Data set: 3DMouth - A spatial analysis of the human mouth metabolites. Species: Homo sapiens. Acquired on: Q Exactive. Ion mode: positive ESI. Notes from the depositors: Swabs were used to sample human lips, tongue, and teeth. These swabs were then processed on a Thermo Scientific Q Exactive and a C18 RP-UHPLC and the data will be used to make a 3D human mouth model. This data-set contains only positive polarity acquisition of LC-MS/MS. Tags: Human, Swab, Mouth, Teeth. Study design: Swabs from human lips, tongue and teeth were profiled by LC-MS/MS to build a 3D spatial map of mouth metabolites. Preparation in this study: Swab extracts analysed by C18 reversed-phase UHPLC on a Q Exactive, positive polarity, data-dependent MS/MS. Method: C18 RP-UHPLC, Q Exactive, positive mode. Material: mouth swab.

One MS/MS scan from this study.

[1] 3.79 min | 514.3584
103.076,100 = C5H11O2+
514.358,65 = precursor
219.076,62
217.107,52 = C10H17O5+
155.070,37
147.102,35 = C7H15O3+
281.113,24
173.081,24 = C8H13O4+
89.060,19 = C4H9O2+
107.071,16 = C4H11O3+
Annotation?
The ion is C24H52NO10+. This ion alone may not settle the call.
